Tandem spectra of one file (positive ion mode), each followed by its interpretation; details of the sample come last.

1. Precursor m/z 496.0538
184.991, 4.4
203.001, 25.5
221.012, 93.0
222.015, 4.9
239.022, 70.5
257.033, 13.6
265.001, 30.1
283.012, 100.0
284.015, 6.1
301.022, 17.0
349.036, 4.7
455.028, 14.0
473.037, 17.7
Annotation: No confident match or formula. Retention 1.6 min.

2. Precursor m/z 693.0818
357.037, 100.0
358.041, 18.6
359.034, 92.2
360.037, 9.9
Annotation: Not annotated. Retention 1.7 min.

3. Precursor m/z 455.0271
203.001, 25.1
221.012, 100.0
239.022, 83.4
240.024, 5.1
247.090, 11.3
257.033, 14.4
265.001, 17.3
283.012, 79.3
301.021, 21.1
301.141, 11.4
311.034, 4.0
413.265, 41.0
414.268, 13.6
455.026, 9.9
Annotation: No confident match or formula. Retention 1.7 min.

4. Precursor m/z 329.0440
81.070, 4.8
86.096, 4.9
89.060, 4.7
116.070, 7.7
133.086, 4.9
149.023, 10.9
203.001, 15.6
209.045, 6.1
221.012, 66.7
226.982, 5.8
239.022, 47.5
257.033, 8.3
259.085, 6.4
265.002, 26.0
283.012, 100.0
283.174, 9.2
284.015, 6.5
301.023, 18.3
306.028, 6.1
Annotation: Unassigned. Retention 1.7 min.

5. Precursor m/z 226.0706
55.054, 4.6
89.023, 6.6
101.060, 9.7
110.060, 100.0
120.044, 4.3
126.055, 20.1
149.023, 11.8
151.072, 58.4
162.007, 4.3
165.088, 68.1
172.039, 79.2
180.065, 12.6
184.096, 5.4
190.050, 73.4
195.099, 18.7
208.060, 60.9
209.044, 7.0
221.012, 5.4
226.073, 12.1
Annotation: C10H12NO5+; most likely C10H11NO5 as [M+H]+. No structure assigned. Confidence 0.99. Retention 1.7 min.
Chance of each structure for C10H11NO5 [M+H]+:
O=C(O)CC(O)C(=O)Nc1ccccc1O (in silico) (0.07)
O=C(CC(O)C(=O)O)Nc1ccccc1O (in silico) (0.03)
not listed (0.90)
Fragment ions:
55.054: C4H7+
89.023: C3H5O3+
101.060: C5H9O2+
110.060: C6H8NO+
120.044: C7H6NO+
126.055: C6H8NO2+
149.023: C8H5O3+ (loss of C2H7NO2)
172.039: C10H6NO2+ (loss of 3 H2O)
180.065: C9H10NO3+ (loss of CH2O2)
190.050: C10H8NO3+ (loss of 2 H2O)
208.060: C10H10NO4+ (loss of H2O)
209.044: C10H9O5+ (loss of NH3)
226.073: precursor

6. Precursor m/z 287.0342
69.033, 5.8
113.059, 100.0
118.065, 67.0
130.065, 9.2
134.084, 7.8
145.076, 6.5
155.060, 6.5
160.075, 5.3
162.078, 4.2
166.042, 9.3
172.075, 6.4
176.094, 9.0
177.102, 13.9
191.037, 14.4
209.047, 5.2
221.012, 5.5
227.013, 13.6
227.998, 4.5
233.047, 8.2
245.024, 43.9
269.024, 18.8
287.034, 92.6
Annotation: Ion formula probably C12H13Cl2N2O2+. Confidence 0.82. Retention 1.8 min.
Fragment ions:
69.033: C4H5O+
113.059: C6H9O2+
118.065: C8H8N+
130.065: C9H8N+
145.076: C9H9N2+
155.060: C10H7N2+
160.075: C10H10NO+
166.042: C9H9ClN+
172.075: C11H10NO+
177.102: C10H13N2O+
191.037: C10H8ClN2+ (loss of C2H5ClO2)
209.047: C10H10ClN2O+ (loss of C2H3ClO)
221.012: C9H11Cl2O2+ (loss of C3H2N2)
227.013: C10H9Cl2N2+ (loss of C2H4O2)
227.998: C10H8Cl2NO+ (loss of C2H5NO)
233.047: C12H10ClN2O+ (loss of H3ClO)
245.024: C10H11Cl2N2O+ (loss of C2H2O)
269.024: C12H11Cl2N2O+ (loss of H2O)
287.034: precursor

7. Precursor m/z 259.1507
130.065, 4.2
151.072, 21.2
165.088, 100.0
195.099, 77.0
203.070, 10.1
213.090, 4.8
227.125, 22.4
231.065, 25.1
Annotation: C9H19N6O3+; most likely C9H18N6O3 as [M+H]+. No structure assigned. Likely class: Triazines. Confidence 0.96. Retention 1.8 min.
Chance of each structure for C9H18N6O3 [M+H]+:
COCNc1nc(NCOC)nc(NCOC)n1 (0.45)
COCNc1nc(N)nc(N(COC)COC)n1 (0.24)
not listed (0.31)
Fragment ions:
165.088: C6H9N6+ (loss of C3H10O3)
195.099: C7H11N6O+ (loss of C2H8O2)
227.125: C8H15N6O2+ (loss of CH4O)

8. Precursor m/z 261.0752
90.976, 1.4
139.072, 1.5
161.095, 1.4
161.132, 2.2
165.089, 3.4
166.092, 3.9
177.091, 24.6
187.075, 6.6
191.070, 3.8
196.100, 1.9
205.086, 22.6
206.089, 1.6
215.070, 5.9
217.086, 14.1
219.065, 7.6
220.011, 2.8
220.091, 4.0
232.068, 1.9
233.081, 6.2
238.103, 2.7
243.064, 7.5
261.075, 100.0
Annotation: C14H13O5+; most likely C14H12O5 as [M+H]+. No structure assigned. Confidence 0.70. Retention 1.8 min.
Chance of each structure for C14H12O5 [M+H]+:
COc1cc(O)c2c(=O)oc3c(c2c1)C(=O)CC3C (0.05)
1-deoxyrubralactone, COc1cc(O)c2c(=O)oc3c(c2c1)C(C)CC3=O (0.05)
6-hydroxy-2,3,8-trimethyl-4-oxochromene-5,7-dicarbaldehyde, Cc1oc2c(C)c(C=O)c(O)c(C=O)c2c(=O)c1C (0.04)
not listed (0.86)
Fragment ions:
161.095: C11H13O+ (loss of C3O4)
177.091: C11H13O2+ (loss of C3O3)
187.075: C12H11O2+ (loss of C2H2O3)
191.070: C11H11O3+ (loss of C3H2O2)
205.086: C12H13O3+ (loss of C2O2)
215.070: C13H11O3+ (loss of CH2O2)
217.086: C13H13O3+ (loss of CO2)
219.065: C12H11O4+ (loss of C2H2O)
233.081: C13H13O4+ (loss of CO)
243.064: C14H11O4+ (loss of H2O)
261.075: precursor

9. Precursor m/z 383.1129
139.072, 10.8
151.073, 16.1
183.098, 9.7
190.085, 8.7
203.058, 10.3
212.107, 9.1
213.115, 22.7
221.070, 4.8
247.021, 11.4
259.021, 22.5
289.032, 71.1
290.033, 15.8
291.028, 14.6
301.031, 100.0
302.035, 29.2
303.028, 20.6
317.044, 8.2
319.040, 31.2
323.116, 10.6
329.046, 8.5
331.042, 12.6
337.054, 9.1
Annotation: No confident match or formula. Retention 1.8 min.

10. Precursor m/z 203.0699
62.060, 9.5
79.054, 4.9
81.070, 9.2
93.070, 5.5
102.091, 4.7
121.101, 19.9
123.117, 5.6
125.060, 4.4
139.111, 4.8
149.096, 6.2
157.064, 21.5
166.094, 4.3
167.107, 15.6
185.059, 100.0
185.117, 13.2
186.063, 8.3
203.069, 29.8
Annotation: Ion formula C12H11O3+; adduct and structure open. May be an in-source fragment. Confidence 0.94. Retention 1.8 min.
Fragment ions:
79.054: C6H7+
157.064: C11H9O+ (loss of CH2O2)
185.059: C12H9O2+ (loss of H2O)
203.069: precursor

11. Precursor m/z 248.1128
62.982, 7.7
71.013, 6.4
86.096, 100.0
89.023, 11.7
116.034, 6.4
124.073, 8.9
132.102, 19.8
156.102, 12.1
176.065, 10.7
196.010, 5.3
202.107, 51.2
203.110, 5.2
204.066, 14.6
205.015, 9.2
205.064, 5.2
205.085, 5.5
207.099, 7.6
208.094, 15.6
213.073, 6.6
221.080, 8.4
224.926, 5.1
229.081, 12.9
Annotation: C10H18NO6+; most likely C10H17NO6 as [M+H]+. No structure assigned. Likely class: Carboxylic acids and derivatives. Confidence 0.96. Retention 1.8 min.
Fragment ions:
71.013: C3H3O2+
86.096: C5H12N+
89.023: C3H5O3+
116.034: C4H6NO3+
132.102: C6H14NO2+
156.102: C8H14NO2+ (loss of C2H4O4)
202.107: C9H16NO4+ (loss of CH2O2)

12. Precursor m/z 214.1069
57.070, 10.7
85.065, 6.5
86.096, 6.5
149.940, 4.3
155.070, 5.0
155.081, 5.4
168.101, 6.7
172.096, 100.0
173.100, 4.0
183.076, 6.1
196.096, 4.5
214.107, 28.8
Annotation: Ion formula C10H16NO4+; adduct and structure open. Confidence 1.00. Retention 1.9 min.
Fragment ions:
57.070: C4H9+
85.065: C5H9O+
86.096: C5H12N+
155.070: C8H11O3+ (loss of C2H5NO)
168.101: C9H14NO2+ (loss of CH2O2)
172.096: C8H14NO3+ (loss of C2H2O)
196.096: C10H14NO3+ (loss of H2O)
214.107: precursor

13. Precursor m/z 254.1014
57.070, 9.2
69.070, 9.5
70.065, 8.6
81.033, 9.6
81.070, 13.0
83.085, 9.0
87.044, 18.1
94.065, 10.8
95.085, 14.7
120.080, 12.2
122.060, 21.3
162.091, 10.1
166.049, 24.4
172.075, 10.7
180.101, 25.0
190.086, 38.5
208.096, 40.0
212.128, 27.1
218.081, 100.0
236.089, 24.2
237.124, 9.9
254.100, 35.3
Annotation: Ion formula C12H16NO5+; adduct and structure open. Confidence 1.00. Retention 1.9 min.
Fragment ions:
57.070: C4H9+
69.070: C5H9+
70.065: C4H8N+
81.033: C5H5O+
81.070: C6H9+
83.085: C6H11+
87.044: C4H7O2+
94.065: C6H8N+
95.085: C7H11+
120.080: C8H10N+
122.060: C7H8NO+
162.091: C10H12NO+ (loss of C2H4O4)
166.049: C8H8NO3+ (loss of C4H8O2)
172.075: C11H10NO+ (loss of CH6O4)
180.101: C10H14NO2+ (loss of C2H2O3)
190.086: C11H12NO2+ (loss of CH2O2 + H2O)
208.096: C11H14NO3+ (loss of CH2O2)
218.081: C12H12NO3+ (loss of 2 H2O)
254.100: precursor

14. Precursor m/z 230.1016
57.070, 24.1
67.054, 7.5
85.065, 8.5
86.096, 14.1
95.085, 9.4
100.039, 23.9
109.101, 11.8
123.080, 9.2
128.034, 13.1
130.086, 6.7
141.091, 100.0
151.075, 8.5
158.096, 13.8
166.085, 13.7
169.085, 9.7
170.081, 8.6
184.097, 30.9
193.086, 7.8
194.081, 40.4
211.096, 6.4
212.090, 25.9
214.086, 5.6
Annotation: C10H16NO5+; most likely C10H15NO5 as [M+H]+. No structure assigned. Confidence 0.80. Retention 1.9 min.
Fragment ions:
57.070: C4H9+
67.054: C5H7+
85.065: C5H9O+
86.096: C5H12N+
95.085: C7H11+
100.039: C4H6NO2+
109.101: C8H13+
123.080: C8H11O+
128.034: C5H6NO3+
130.086: C6H12NO2+
141.091: C8H13O2+ (loss of C2H3NO3)
151.075: C9H11O2+ (loss of CH5NO3)
166.085: C9H12NO2+ (loss of CH2O2 + H2O)
169.085: C9H13O3+ (loss of CH3NO2)
170.081: C8H12NO3+ (loss of C2H4O2)
184.097: C9H14NO3+ (loss of CH2O2)
194.081: C10H12NO3+ (loss of 2 H2O)

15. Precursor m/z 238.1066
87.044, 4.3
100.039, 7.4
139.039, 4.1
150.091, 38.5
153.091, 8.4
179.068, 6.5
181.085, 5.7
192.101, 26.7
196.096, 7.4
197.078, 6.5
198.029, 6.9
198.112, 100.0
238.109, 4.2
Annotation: C12H16NO4+; most likely C12H15NO4 as [M+H]+. No structure assigned. Likely class: Carboxylic acids and derivatives. Confidence 0.96. Retention 1.9 min.
Fragment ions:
87.044: C4H7O2+
100.039: C4H6NO2+
139.039: C7H7O3+ (loss of C5H9NO)
150.091: C9H12NO+ (loss of C3H4O3)
153.091: C9H13O2+ (loss of C3H3NO2)
181.085: C10H13O3+ (loss of C2H3NO)
192.101: C11H14NO2+ (loss of CH2O2)
196.096: C10H14NO3+ (loss of C2H2O)
238.109: precursor

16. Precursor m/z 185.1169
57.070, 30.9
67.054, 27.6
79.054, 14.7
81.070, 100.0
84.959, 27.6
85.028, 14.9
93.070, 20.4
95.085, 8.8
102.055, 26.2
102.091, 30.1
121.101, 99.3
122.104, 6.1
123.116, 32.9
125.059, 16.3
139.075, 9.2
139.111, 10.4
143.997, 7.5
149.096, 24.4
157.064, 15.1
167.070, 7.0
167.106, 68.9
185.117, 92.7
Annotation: C10H17O3+; most likely C10H16O3 as [M+H]+. No structure assigned. Confidence 0.92. Retention 1.9 min.
Fragment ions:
57.070: C4H9+
67.054: C5H7+
79.054: C6H7+
81.070: C6H9+
85.028: C4H5O2+
93.070: C7H9+ (loss of C3H8O3)
95.085: C7H11+ (loss of C3H6O3)
123.116: C9H15+ (loss of CH2O3)
125.059: C7H9O2+ (loss of C3H8O)
139.075: C8H11O2+ (loss of C2H6O)
139.111: C9H15O+ (loss of CH2O2)
149.096: C10H13O+ (loss of 2 H2O)
167.106: C10H15O2+ (loss of H2O)
185.117: precursor

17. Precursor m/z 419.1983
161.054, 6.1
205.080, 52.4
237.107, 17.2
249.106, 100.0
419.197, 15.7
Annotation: Not annotated. Retention 1.9 min.

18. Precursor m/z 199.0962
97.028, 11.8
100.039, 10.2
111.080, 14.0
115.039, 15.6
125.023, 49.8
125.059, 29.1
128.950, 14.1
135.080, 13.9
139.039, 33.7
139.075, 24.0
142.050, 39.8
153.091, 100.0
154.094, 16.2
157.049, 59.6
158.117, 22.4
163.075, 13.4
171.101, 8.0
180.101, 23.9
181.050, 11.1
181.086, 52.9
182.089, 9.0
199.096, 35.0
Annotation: C10H15O4+; most likely C10H14O4 as [M+H]+. No structure assigned. Confidence 0.99. Retention 2.0 min.
Fragment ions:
97.028: C5H5O2+
111.080: C7H11O+ (loss of C3H4O3)
115.039: C5H7O3+ (loss of C5H8O)
125.023: C6H5O3+ (loss of C4H10O)
125.059: C7H9O2+ (loss of C3H6O2)
135.080: C9H11O+ (loss of CH2O2 + H2O)
139.039: C7H7O3+ (loss of C3H8O)
139.075: C8H11O2+ (loss of C2H4O2)
153.091: C9H13O2+ (loss of CH2O2)
157.049: C7H9O4+ (loss of C3H6)
163.075: C10H11O2+ (loss of 2 H2O)
171.101: C9H15O3+ (loss of CO)
181.086: C10H13O3+ (loss of H2O)
199.096: precursor

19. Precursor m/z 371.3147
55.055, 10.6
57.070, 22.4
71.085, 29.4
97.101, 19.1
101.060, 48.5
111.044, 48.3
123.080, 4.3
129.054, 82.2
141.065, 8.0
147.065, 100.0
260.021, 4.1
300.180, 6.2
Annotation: Tentative: Di(2-ethylhexyl) adipate (C22H42O4, [M+H]+), C(CCC)C(CC)COC(=O)CCCCC(=O)OCC(CC)CCCC, or a close isomer. Belongs to Lipids and lipid-like molecules > Fatty Acyls. Retention 2.0 min.
Fragment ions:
55.055: C4H7+
57.070: C4H9+
71.085: C5H11+
101.060: C5H9O2+
111.044: C6H7O2+
129.054: C6H9O3+
147.065: C6H11O4+

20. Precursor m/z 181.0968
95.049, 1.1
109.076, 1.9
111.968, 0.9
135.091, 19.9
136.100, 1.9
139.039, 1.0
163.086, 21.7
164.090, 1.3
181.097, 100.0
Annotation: Ion formula C9H13N2O2+; adduct and structure open. Confidence 1.00. Retention 2.1 min.
Fragment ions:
95.049: C6H7O+ (loss of C3H6N2O)
109.076: C6H9N2+ (loss of C3H4O2)
135.091: C8H11N2+ (loss of CH2O2)
163.086: C9H11N2O+ (loss of H2O)
181.097: precursor

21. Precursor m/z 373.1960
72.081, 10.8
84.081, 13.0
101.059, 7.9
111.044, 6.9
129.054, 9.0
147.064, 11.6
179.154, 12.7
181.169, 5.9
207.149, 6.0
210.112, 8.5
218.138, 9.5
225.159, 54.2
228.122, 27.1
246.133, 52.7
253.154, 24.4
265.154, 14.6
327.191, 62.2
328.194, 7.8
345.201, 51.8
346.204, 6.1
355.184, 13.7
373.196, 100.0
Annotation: Ion formula C17H29N2O7+; adduct and structure open. Confidence 0.99. Retention 2.1 min.
Fragment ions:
72.081: C4H10N+
84.081: C5H10N+
101.059: C5H9O2+
111.044: C6H7O2+
129.054: C6H9O3+
147.064: C6H11O4+
179.154: C11H19N2+
181.169: C11H21N2+
207.149: C12H19N2O+
210.112: C11H16NO3+
218.138: C10H20NO4+
225.159: C12H21N2O2+
228.122: C11H18NO4+
246.133: C11H20NO5+
253.154: C13H21N2O3+
265.154: C14H21N2O3+
327.191: C16H27N2O5+ (loss of CH2O2)
345.201: C16H29N2O6+ (loss of CO)
373.196: precursor

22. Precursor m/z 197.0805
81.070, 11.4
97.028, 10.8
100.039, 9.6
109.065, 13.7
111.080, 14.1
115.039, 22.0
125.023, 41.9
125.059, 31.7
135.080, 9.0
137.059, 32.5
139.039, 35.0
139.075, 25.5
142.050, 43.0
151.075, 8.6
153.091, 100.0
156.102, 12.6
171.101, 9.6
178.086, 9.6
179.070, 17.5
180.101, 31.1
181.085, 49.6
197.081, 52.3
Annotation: Ion formula C10H13O4+; adduct and structure open. Confidence 0.99. Retention 2.1 min.
Fragment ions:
81.070: C6H9+
97.028: C5H5O2+
109.065: C7H9O+ (loss of C3H4O3)
111.080: C7H11O+ (loss of C3H2O3)
115.039: C5H7O3+ (loss of C5H6O)
125.023: C6H5O3+ (loss of C4H8O)
125.059: C7H9O2+ (loss of C3H4O2)
135.080: C9H11O+ (loss of CH2O3)
137.059: C8H9O2+ (loss of C2H4O2)
139.039: C7H7O3+ (loss of C3H6O)
139.075: C8H11O2+ (loss of C2H2O2)
151.075: C9H11O2+ (loss of CH2O2)
153.091: C9H13O2+ (loss of CO2)
179.070: C10H11O3+ (loss of H2O)
197.081: precursor

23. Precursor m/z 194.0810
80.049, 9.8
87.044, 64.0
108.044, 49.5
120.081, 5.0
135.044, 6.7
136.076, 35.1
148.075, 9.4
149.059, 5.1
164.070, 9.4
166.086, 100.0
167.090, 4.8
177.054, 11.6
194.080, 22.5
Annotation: Ion formula C10H12NO3+; adduct and structure open. Confidence 0.99. Retention 2.1 min.
Fragment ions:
80.049: C5H6N+
87.044: C4H7O2+
108.044: C6H6NO+ (loss of C4H6O2)
120.081: C8H10N+ (loss of C2H2O3)
135.044: C8H7O2+ (loss of C2H5NO)
136.076: C8H10NO+ (loss of C2H2O2)
148.075: C9H10NO+ (loss of CH2O2)
149.059: C9H9O2+ (loss of CH3NO)
164.070: C9H10NO2+ (loss of CH2O)
166.086: C9H12NO2+ (loss of CO)
177.054: C10H9O3+ (loss of NH3)
194.080: precursor

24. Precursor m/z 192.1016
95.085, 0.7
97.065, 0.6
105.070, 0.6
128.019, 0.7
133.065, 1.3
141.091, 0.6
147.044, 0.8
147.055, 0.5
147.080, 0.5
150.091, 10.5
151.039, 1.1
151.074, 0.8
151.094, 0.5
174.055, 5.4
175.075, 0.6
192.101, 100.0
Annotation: Ion formula C11H14NO2+; adduct and structure open. Confidence 0.98. Retention 2.2 min.
Fragment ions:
95.085: C7H11+ (loss of C4H3NO2)
97.065: C6H9O+ (loss of C5H5NO)
105.070: C8H9+ (loss of C3H5NO2)
133.065: C9H9O+ (loss of C2H5NO)
147.044: C9H7O2+ (loss of C2H7N)
147.080: C10H11O+ (loss of CH3NO)
150.091: C9H12NO+ (loss of C2H2O)
175.075: C11H11O2+ (loss of NH3)
192.101: precursor

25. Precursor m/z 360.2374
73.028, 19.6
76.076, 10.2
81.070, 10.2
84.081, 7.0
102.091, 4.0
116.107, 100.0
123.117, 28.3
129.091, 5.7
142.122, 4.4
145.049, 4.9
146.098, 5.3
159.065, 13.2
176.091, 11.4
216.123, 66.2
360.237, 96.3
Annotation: C18H34NO6+; most likely C18H33NO6 as [M+H]+. No structure assigned. Confidence 0.93. Retention 2.2 min.
Fragment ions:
73.028: C3H5O2+
76.076: C3H10NO+
81.070: C6H9+
84.081: C5H10N+
102.091: C5H12NO+
116.107: C6H14NO+
123.117: C9H15+
129.091: C7H13O2+
142.122: C8H16NO+
145.049: C6H9O4+
159.065: C7H11O4+
176.091: C7H14NO4+
216.123: C10H18NO4+
360.237: precursor

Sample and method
Organism: Alternaria
MS platform: Q Exactive
Study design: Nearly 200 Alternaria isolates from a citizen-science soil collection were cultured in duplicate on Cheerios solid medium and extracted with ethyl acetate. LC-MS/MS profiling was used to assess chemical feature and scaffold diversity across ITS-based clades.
Sample metadata: extract: ethyl acetate; material: fungal culture extract; time: 3 weeks; method: C18 reverse phase, positive ESI, Q Exactive
Title: Chemical and Genetic Fungal Diversity
Repository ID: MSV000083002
